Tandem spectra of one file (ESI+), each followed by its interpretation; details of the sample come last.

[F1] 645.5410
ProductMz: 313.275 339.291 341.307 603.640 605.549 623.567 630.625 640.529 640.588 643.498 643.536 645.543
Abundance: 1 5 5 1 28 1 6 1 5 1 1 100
ion: - [C21H39O3+] - - - - - - - - - [C39H74NaO5+ precursor]
Annotation: Likely formula C39H74O5 ([M+Na]+, ion C39H74NaO5+). Class: Glycerolipids. Confidence 0.98. Elutes at 508 s.

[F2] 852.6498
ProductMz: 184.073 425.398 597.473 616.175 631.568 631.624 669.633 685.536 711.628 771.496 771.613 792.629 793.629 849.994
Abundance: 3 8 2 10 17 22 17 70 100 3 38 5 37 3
ion: - [C27H53O3+] - - [C41H75O4+] - [C42H86O3P+] - [C47H83O4+] - - [C47H87NO6P+ (C2H4O2 lost)] - -
Annotation: [M+H]+ of PE 44:4, C49H90NO8P (rule-based lipid annotation). Only the total of carbons and double bonds is known. Elutes at 512 s.

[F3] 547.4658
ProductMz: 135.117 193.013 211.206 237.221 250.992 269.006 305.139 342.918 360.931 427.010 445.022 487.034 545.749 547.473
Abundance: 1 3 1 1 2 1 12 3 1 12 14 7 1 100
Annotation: Unknown. Elutes at 524 s.

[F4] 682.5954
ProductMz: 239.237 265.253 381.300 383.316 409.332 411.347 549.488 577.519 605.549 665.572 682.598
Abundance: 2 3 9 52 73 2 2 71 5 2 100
ion: - - [C23H41O4+] [C23H43O4+] [C25H45O4+] - - [C37H69O4+] [C39H73O4+ (C2H7NO2 lost)] - [C41H80NO6+ precursor]
Annotation: Level 3: TG 38:1 | C41H76O6 | [M+NH4]+. Only the total of carbons and double bonds is known. Elutes at 528 s.

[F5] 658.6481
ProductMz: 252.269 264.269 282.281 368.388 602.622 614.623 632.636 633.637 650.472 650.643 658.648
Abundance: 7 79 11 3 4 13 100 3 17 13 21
ion: [C17H34N+] [C18H34N+] - - - [C42H80NO+ (C2H4O lost)] [C42H82NO2+ (C2H2 lost)] - - - [C44H84NO2+ precursor]
Annotation: ceramide; Cer 18:1;O2/26:1; C44H85NO3; [M+H-H2O]+. Elutes at 535 s.

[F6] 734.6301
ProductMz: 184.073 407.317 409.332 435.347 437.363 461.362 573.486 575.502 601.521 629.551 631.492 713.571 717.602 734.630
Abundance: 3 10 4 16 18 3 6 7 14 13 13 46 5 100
ion: - [C25H43O4+] [C25H45O4+] [C27H47O4+] [C27H49O4+] [C29H49O4+] [C37H65O4+] [C37H67O4+] [C39H69O4+] [C41H73O4+] - - [C45H81O6+ (NH3 lost)] [C45H84NO6+ precursor]
Annotation: Level 3: TG 42:3 | C45H80O6 | [M+NH4]+. Only the total of carbons and double bonds is known. Elutes at 537 s.

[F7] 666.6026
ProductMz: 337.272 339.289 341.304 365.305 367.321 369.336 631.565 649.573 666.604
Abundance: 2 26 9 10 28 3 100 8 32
ion: - [C21H39O3+] [C21H41O3+] [C23H41O3+] [C23H43O3+] - [C41H75O4+ (H2O + NH3 lost)] - [C41H80NO5+ precursor]
Annotation: [M+NH4]+ of DG 38:2, C41H76O5 (rule-based lipid annotation). Only the total of carbons and double bonds is known. Elutes at 509 s.

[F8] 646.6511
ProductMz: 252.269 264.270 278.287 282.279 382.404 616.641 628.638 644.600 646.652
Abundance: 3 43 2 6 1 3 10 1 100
ion: [C17H34N+] [C18H34N+] - [C18H36NO+] - [C42H82NO+ (CH2O lost)] [C43H82NO+ (H2O lost)] - [C43H84NO2+ precursor]
Annotation: Composition C43H84NO2+; not identified further. Confidence 1.00. Elutes at 541 s.

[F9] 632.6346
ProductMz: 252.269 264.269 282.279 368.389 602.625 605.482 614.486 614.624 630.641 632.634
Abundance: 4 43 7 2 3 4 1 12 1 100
ion: [C17H34N+] [C18H34N+] [C18H36NO+] - [C41H80NO+ (CH2O lost)] - - [C42H80NO+ (H2O lost)] - [C42H82NO2+ precursor]
Annotation: Composition C42H82NO2+; not identified further. Confidence 1.00. Elutes at 534 s.

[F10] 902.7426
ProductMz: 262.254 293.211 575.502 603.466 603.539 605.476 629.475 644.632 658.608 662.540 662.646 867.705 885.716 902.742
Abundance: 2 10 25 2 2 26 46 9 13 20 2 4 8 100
ion: [C18H32N+] [C18H29O3+] [C37H67O4+] [C37H63O6+] - [C37H65O6+] [C39H65O6+] [C43H82NO2+] - - [C43H84NO3+] [C55H95O7+ (H2O + NH3 lost)] [C55H97O8+ (NH3 lost)] [C55H100NO8+ precursor]
Annotation: Composition C55H100NO8+; not identified further. Class: Glycerolipids. Confidence 0.99. Elutes at 523 s.

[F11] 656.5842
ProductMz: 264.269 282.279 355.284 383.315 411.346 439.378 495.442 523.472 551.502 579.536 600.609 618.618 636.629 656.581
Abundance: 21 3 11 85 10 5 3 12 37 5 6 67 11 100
ion: [C18H34N+] - [C21H39O4+] [C23H43O4+] [C25H47O4+] [C27H51O4+] - [C33H63O4+] [C35H67O4+] [C37H71O4+ (C2H7NO2 lost)] - - - [C39H78NO6+ precursor]
Annotation: Composition C39H78NO6+; not identified further. Class: Glycerolipids. Confidence 0.97. Elutes at 522 s.

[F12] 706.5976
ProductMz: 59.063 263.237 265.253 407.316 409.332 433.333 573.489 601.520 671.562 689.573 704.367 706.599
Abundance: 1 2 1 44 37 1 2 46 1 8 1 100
ion: - [C18H31O+] - [C25H43O4+] [C25H45O4+] - - [C39H69O4+] - [C43H77O6+ (NH3 lost)] - [C43H80NO6+ precursor]
Annotation: Likely formula C43H76O6 ([M+NH4]+, ion C43H80NO6+). Class: Glycerolipids. Confidence 1.00. Elutes at 514 s.

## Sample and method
Sample origin: Rattus norvegicus
Preparation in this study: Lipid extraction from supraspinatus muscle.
Material: supraspinatus muscle
Time: 30 days after surgery
Setting: right shoulder
Health: rotator cuff tear
Data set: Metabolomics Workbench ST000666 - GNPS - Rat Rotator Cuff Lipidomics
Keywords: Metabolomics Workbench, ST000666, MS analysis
